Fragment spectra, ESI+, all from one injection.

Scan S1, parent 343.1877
129.1022 1
130.0652 5 C9H8N+
144.0810 1
153.0660 2 C7H9N2O2+
155.0816 2 C7H11N2O2+
170.0601 1
183.1493 1
195.0881 1
197.1034 2 C8H13N4O2+
261.0548 3
283.1559 5 C16H19N4O+
284.0706 2
284.1396 37 C16H18N3O2+
285.1427 2
297.0863 1
326.1613 16 C17H20N5O2+
327.1640 2
343.1880 100 precursor
Interpretation: Ion C17H23N6O2+, likely [M+H]+ of C17H22N6O2; structure open. (p = 0.97). Eluted at 62 s.
Ranked candidates for C17H22N6O2 [M+H]+: NC(N)=NCCCC1NC(=O)C(Cc2c[nH]c3ccccc23)NC1=O: 0.18; not listed: 0.82

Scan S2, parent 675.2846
157.0972 9 C7H13N2O2+
185.0922 32 C8H13N2O3+
227.0660 4 C9H11N2O5+
235.0926 20
245.0769 16
296.1245 3
314.1344 6 C13H20N3O6+
332.1453 100 C13H22N3O7+
333.1488 8
431.2144 3
Interpretation: Ion C27H43N6O14+, likely [M+H]+ of C27H42N6O14; structure open. Class: Polypeptides. (p = 0.99). Eluted at 67 s.

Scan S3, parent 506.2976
116.0707 6 C5H10NO2+
126.0550 8 C6H8NO2+
129.1023 7 C6H13N2O+
169.1336 18 C9H17N2O+
195.1128 15 C10H15N2O2+
197.1285 24 C10H17N2O2+
213.1235 46 C10H17N2O3+
217.1337 4
294.1814 9 C15H24N3O3+
310.1762 100 C15H24N3O4+
311.1796 9
407.2292 54 C20H31N4O5+
408.2323 7
506.2989 8 precursor
Interpretation: Ion C25H40N5O6+, likely [M+H]+ of C25H39N5O6; structure open. Class: Polypeptides. (p = 0.99). Eluted at 93 s.
Ranked candidates for C25H39N5O6 [M+H]+: CC(C)C(N)C(=O)N1CCCC1C(=O)N1CCCC1C(=O)N1CCCC1C(=O)N1CCCC1C(=O)O (in silico): 0.20; not listed: 0.80

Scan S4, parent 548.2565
102.0549 9 C4H8NO2+
110.0713 4
112.0393 5 C5H6NO2+
129.1024 6 C6H13N2O+
130.0500 12 C5H8NO3+
143.1180 9 C7H15N2O+
169.0607 4
171.1128 5 C8H15N2O2+
187.0715 9 C7H11N2O4+
199.0713 3
215.1391 3
233.1499 3
241.0820 39 C10H13N2O5+
254.1500 5 C12H20N3O3+
259.0928 19 C10H15N2O6+
272.1609 5 C12H22N3O4+
298.1037 8 C12H16N3O6+
316.1141 100 C12H18N3O7+
317.1176 8
383.1928 4
401.1778 4 C14H29N2O11+
401.2035 3
Interpretation: Ion C22H38N5O11+, likely [M+H]+ of C22H37N5O11; structure open. (p = 0.98). Eluted at 107 s.

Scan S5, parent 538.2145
102.0551 3
110.0714 4
120.0809 100
121.0841 5
129.1023 12 C6H13N2O+
130.0500 25 C5H8NO3+
136.0758 7 C8H10NO+
147.0765 47 C5H11N2O3+
227.0664 19 C9H11N2O5+
235.1079 15 C12H15N2O3+
277.1181 6 C14H17N2O4+
294.1448 12 C14H20N3O4+
346.1400 4 C17H20N3O5+
Interpretation: Ion C23H32N5O10+, likely [M+H]+ of C23H31N5O10; structure open. Class: Polypeptides. (p = 0.98). Eluted at 111 s.

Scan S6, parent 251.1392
105.0700 100 C8H9+
106.0733 4
122.0965 99 C8H12N+
123.0998 4
130.0499 9 C5H8NO3+
205.1337 22 C12H17N2O+
234.1126 97 C13H16NO3+
235.1161 7
251.1391 26 precursor
Interpretation: Ion C13H19N2O3+, likely [M+H]+ of C13H18N2O3; structure open. Class: Carboxylic acids and derivatives. (p = 0.98). Eluted at 111 s.
Ranked candidates for C13H18N2O3 [M+H]+: 2-amino-5-oxo-5-(2-phenylethylamino)pentanoic acid, NC(CCC(=O)NCCc1ccccc1)C(=O)O (in silico): 0.23; not listed: 0.77

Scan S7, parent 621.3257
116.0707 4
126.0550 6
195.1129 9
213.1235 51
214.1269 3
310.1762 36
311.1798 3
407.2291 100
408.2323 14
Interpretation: Unassigned. Eluted at 113 s.

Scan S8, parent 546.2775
110.0714 25 C5H8N3+
116.0706 12 C5H10NO2+
127.0504 18 C5H7N2O2+
129.1022 48 C6H13N2O+
132.1019 80 C6H14NO2+
143.1179 12 C7H15N2O+
145.0607 15 C5H9N2O3+
173.0558 37 C6H9N2O4+
189.1235 20 C8H17N2O3+
201.1232 12 C9H17N2O3+
215.1392 96 C10H19N2O3+
229.1184 13 C10H17N2O4+
229.1546 19 C11H21N2O3+
240.1344 65 C11H18N3O3+
243.1341 76 C11H19N2O4+
244.1659 10 C11H22N3O3+
258.1450 23 C11H20N3O4+
268.1296 16 C12H18N3O4+
284.0875 16 C11H14N3O6+
286.1399 68 C12H20N3O5+
300.1550 14 C13H22N3O5+
302.0983 11 C11H16N3O7+
304.1504 100 C12H22N3O6+
351.1664 26
369.1768 48
397.1718 11 C17H25N4O7+
415.1828 30 C17H27N4O8+
433.1934 25 C17H29N4O9+
Interpretation: Ion C23H40N5O10+, likely [M+H]+ of C23H39N5O10; structure open. Class: Polypeptides. (p = 1.00). Eluted at 119 s.

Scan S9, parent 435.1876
110.0714 7 C5H8N3+
116.0707 7 C5H10NO2+
119.0491 4
120.0808 8
127.0866 10 C6H11N2O+
129.1023 10 C6H13N2O+
136.0758 59 C8H10NO+
155.0815 3
156.0768 5 C6H10N3O2+
165.0547 28 C9H9O3+
166.0861 4 C9H12NO2+
182.0813 77 C9H12NO3+
183.0845 3
188.0705 6 C11H10NO2+
192.0325 3
193.0971 24 C10H13N2O2+
197.0921 100 C9H13N2O3+
198.0956 4
205.0971 4
239.1028 32 C11H15N2O4+
254.1136 20 C11H16N3O4+
263.1391 18 C14H19N2O3+
264.1427 5
416.2141 3
417.1766 9 C20H25N4O6+
Interpretation: Ion C20H27N4O7+, likely [M+H]+ of C20H26N4O7; structure open. (p = 0.98). Eluted at 128 s.

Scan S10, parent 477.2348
120.0808 32
129.1023 4
169.1336 100 C9H17N2O+
170.1368 5
197.1285 73 C10H17N2O2+
198.1319 4
219.1493 6 C13H19N2O+
247.1441 8 C14H19N2O2+
263.1392 7 C14H19N2O3+
281.1133 36 C13H17N2O5+
344.1968 6 C19H26N3O3+
378.1273 13
477.2343 6 precursor
Interpretation: Ion C23H33N4O7+, likely [M+H]+ of C23H32N4O7; structure open. Class: Polypeptides. (p = 1.00). Eluted at 132 s.
Ranked candidates for C23H32N4O7 [M+H]+: CC(C)C(NC(=O)C1CCCN1)C(=O)NC(Cc1ccccc1)C(=O)NC(CC(=O)O)C(=O)O (in silico): 0.17; not listed: 0.83

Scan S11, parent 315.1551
114.0550 4
128.1070 100 C7H14NO+
129.1103 3
156.1021 16 C8H14NO2+
160.0605 15 C6H10NO4+
Interpretation: Best ion formula, uncertain: C14H23N2O6+. (p = 0.83). Eluted at 137 s.

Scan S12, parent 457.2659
116.0707 46 C5H10NO2+
197.1284 11 C10H17N2O2+
215.1391 97 C10H19N2O3+
216.1428 5
225.1234 20 C11H17N2O3+
243.1340 100 C11H19N2O4+
244.1377 7
296.1969 6 C15H26N3O3+
324.1918 6 C16H26N3O4+
342.2025 7 C16H28N3O5+
Interpretation: Ion C21H37N4O7+, likely [M+H]+ of C21H36N4O7; structure open. Class: Carboxylic acids and derivatives. (p = 0.91). Eluted at 137 s.
Ranked candidates for C21H36N4O7 [M+H]+: CCC(C)C(NC(=O)C(N)CCC(=O)O)C(=O)NC(C(=O)N1CCCC1C(=O)O)C(C)C (in silico): 0.08; CC(C)CC(NC(=O)C(N)CCC(=O)O)C(=O)NC(C(=O)N1CCCC1C(=O)O)C(C)C (in silico): 0.06; not listed: 0.86

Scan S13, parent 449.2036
110.0714 3
116.0707 14 C5H10NO2+
120.0809 12
129.1022 6 C6H13N2O+
136.0757 5 C8H10NO+
159.0766 4 C6H11N2O3+
159.0917 4 C10H11N2+
166.0864 12 C9H12NO2+
183.1493 9 C10H19N2O+
187.0716 4 C7H11N2O4+
201.1237 3
213.1235 24 C10H17N2O3+
217.1337 4
223.1080 4 C11H15N2O3+
263.1392 100 C14H19N2O3+
264.1426 10
266.1137 7 C12H16N3O4+
279.1338 3
346.1508 3
431.2036 4
449.2005 3 precursor
Interpretation: Ion C21H29N4O7+, likely [M+H]+ of C21H28N4O7; structure open. (p = 0.99). Eluted at 139 s.
Ranked candidates for C21H28N4O7 [M+H]+: NCC(=O)NC(CCC(=O)O)C(=O)N1CCCC1C(=O)NC(Cc1ccccc1)C(=O)O: 0.16; NC(CCC(=O)O)C(=O)NCC(=O)N1CCCC1C(=O)NC(Cc1ccccc1)C(=O)O (in silico): 0.12; not listed: 0.72

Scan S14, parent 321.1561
110.0715 4 C5H8N3+
116.0707 6 C5H10NO2+
120.0808 11
128.0818 20 C5H10N3O+
129.1022 17 C6H13N2O+
130.0497 3
156.0768 37 C6H10N3O2+
157.0974 4
166.0863 8 C9H12NO2+
174.0874 82 C6H12N3O3+
192.1015 3
215.1180 17 C13H15N2O+
258.1237 3
261.1234 95 C14H17N2O3+
262.1078 5 C14H16NO4+
262.1268 9
303.1459 14 C15H19N4O3+
321.1561 100 precursor
Interpretation: Ion C15H21N4O4+, likely [M+H]+ of C15H20N4O4; structure open. Class: Carboxylic acids and derivatives. (p = 0.98). Eluted at 140 s.
Ranked candidates for C15H20N4O4 [M+H]+: NC(N)=NCCCC(=O)C(=O)NC(Cc1ccccc1)C(=O)O (in silico): 0.10; not listed: 0.90

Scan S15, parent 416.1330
136.0619 27 C5H6N5+
148.0618 18 C6H6N5+
204.1245 100 C10H14N5+
205.1282 5
303.1299 5
398.1225 6 C15H21N5O6P+
416.1331 24 precursor
Interpretation: Ion C15H23N5O7P+, likely [M+H]+ of C15H22N5O7P; structure open. Class: Purine nucleotides. (p = 0.97). Eluted at 141 s.
Ranked candidates for C15H22N5O7P [M+H]+: CC(C)=CCNc1ncnc2c1ncn2C1OC(CO)C(OP(=O)(O)O)C1O (in silico): 0.13; CC(C)=CCNc1ncnc2c1ncn2C1OC(CO)C(O)C1OP(=O)(O)O (in silico): 0.03; not listed: 0.84

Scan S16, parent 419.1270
110.0714 7
116.0707 12 C5H10NO2+
120.0808 9
127.0866 14 C6H11N2O+
128.0898 5
129.1023 13 C6H13N2O+
130.0500 32 C5H8NO3+
132.0114 23 C4H6NO2S+
136.0618 4
155.0815 9 C7H11N2O2+
156.0852 5
159.0918 8 C10H11N2+
188.0710 4
204.1241 4
205.0971 7 C11H13N2O2+
210.0915 82 C14H12NO+
211.0947 5
212.1071 23 C14H14NO+
244.0792 100 C14H14NOS+
245.0825 6
264.1426 4
290.0848 11 C15H16NO3S+
306.1063 11
331.1113 37 C17H19N2O3S+
332.1140 4
373.1219 68 C19H21N2O4S+
374.1255 9
377.1171 7 C18H21N2O5S+
Interpretation: Ion C20H23N2O6S+, likely [M+H]+ of C20H22N2O6S; structure open. Class: Carboxylic acids and derivatives. (p = 0.96). Eluted at 142 s.

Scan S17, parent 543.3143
116.0707 16 C5H10NO2+
129.1023 18 C6H13N2O+
143.1180 8 C7H15N2O+
159.0765 7 C6H11N2O3+
171.1128 12 C8H15N2O2+
183.1127 8 C9H15N2O2+
183.1492 9 C10H19N2O+
197.0923 10 C9H13N2O3+
197.1285 8 C10H17N2O2+
201.1236 7 C9H17N2O3+
214.1186 19 C9H16N3O3+
215.1392 17 C10H19N2O3+
229.1548 100 C11H21N2O3+
230.1586 7
240.1348 16 C11H18N3O3+
254.1501 13 C12H20N3O3+
297.1559 31
308.1970 9 C16H26N3O3+
311.1715 30
315.1664 23 C13H23N4O5+
329.1819 9 C14H25N4O5+
330.2027 9 C15H28N3O5+
339.2401 7 C17H31N4O3+
382.2451 25
383.2277 7 C18H31N4O5+
400.2556 17 C18H34N5O5+
410.2401 38 C19H32N5O5+
428.2497 8 C19H34N5O6+
Interpretation: Ion C24H43N6O8+, likely [M+H]+ of C24H42N6O8; structure open. (p = 0.99). Eluted at 144 s.

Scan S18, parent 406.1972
110.0714 4
116.0706 9 C5H10NO2+
117.1024 4
120.0808 7
129.1022 8 C6H13N2O+
166.0862 3
201.1235 4 C9H17N2O3+
214.0864 16 C13H12NO2+
220.0970 3
222.1128 3
231.1132 4 C13H15N2O2+
250.1075 13 C13H16NO4+
259.1079 8 C14H15N2O3+
260.0918 16 C14H14NO4+
261.1235 98 C14H17N2O3+
262.1270 10
277.1186 12 C14H17N2O4+
289.1182 5 C15H17N2O4+
307.1290 100 C15H19N2O5+
308.1322 10
330.1813 7 C18H24N3O3+
360.1919 30 C19H26N3O4+
361.1952 4
376.1862 4 C19H26N3O5+
406.1981 4 precursor
Interpretation: Composition C20H28N3O6+; not identified further. (p = 0.98). Eluted at 145 s.

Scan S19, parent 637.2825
110.0712 4
116.0707 7 C5H10NO2+
120.0809 5
129.1022 13 C6H13N2O+
141.1023 6 C7H13N2O+
157.0974 13 C7H13N2O2+
166.0863 5 C9H12NO2+
167.0814 6 C8H11N2O2+
169.0971 8 C8H13N2O2+
183.1491 4
185.0921 65 C8H13N2O3+
189.0871 4
203.1024 5 C8H15N2O4+
217.0821 25
235.1080 7 C12H15N2O3+
242.1134 4
244.0928 4
253.1183 30
256.1293 4 C11H18N3O4+
263.1388 6 C14H19N2O3+
270.1085 3
288.1190 14 C11H18N3O6+
312.1190 5 C13H18N3O6+
332.1607 11 C17H22N3O4+
350.1711 100 C17H24N3O5+
351.1743 10
385.1725 4
421.2075 13
Interpretation: Ion C28H41N6O11+, likely [M+H]+ of C28H40N6O11; structure open. Class: Polypeptides. (p = 0.96). Eluted at 147 s.
Ranked candidates for C28H40N6O11 [M+H]+: CC(NC(=O)C(CC(=O)O)NC(=O)C(N)C(C)O)C(=O)N1CCCC1C(=O)NC(CO)C(=O)NC(Cc1ccccc1)C(=O)O (in silico): 0.10; not listed: 0.90

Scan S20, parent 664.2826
110.0715 5 C5H8N3+
120.0809 6
129.1023 13 C6H13N2O+
136.0757 6 C8H10NO+
159.0918 7 C10H11N2+
184.1082 11 C8H14N3O2+
212.1031 87 C9H14N3O3+
213.0870 7 C9H13N2O4+
221.1035 12 C10H13N4O2+
230.1135 7 C9H16N3O4+
249.0983 42 C11H13N4O3+
263.1139 5
279.1347 5
302.1132 10
319.1401 20
353.1609 9
381.1562 7
398.1197 5
398.1816 5
399.1668 19
416.1930 100
417.1965 11
432.1992 5 C19H26N7O5+
460.1941 22
461.1766 18
478.2037 7 C20H28N7O7+
619.2604 8 C30H35N8O7+
664.2834 32 precursor
Interpretation: Ion C31H38N9O8+, likely [M+H]+ of C31H37N9O8; structure open. Class: Carboxylic acids and derivatives. (p = 1.00). Eluted at 147 s.

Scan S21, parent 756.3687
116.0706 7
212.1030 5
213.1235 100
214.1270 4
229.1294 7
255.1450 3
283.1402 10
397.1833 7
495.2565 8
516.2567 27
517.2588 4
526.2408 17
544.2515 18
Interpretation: No annotation. Eluted at 148 s.

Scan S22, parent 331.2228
112.0757 1
116.0706 3 C5H10NO2+
120.0809 7
128.1069 3 C7H14NO+
129.1022 39 C6H13N2O+
130.0863 10 C6H12NO2+
130.1056 1
139.1117 3 C9H15O+
143.1177 2 C7H15N2O+
147.1128 13 C6H15N2O2+
156.1021 1
156.1385 1
173.1290 2 C8H17N2O2+
184.1333 3 C10H18NO2+
219.1494 2
250.1804 3 C15H24NO2+
263.1388 3
267.2068 13 C15H27N2O2+
268.1909 13 C15H26NO3+
277.1911 2
283.1406 2
295.2017 44 C16H27N2O3+
296.2054 5
313.2119 4 C16H29N2O4+
331.2228 100 precursor
Interpretation: Ion C16H31N2O5+, likely [M+H]+ of C16H30N2O5; structure open. (p = 0.99). Eluted at 150 s.

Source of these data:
Organism: Streptomyces sp.
Mass spectrometer: Q Exactive
This injection: extract: methanol; method: C18 reversed phase, positive mode DDA, Q Exactive; time: 14 days; medium: ISP-2 agar; material: culture extract
Study: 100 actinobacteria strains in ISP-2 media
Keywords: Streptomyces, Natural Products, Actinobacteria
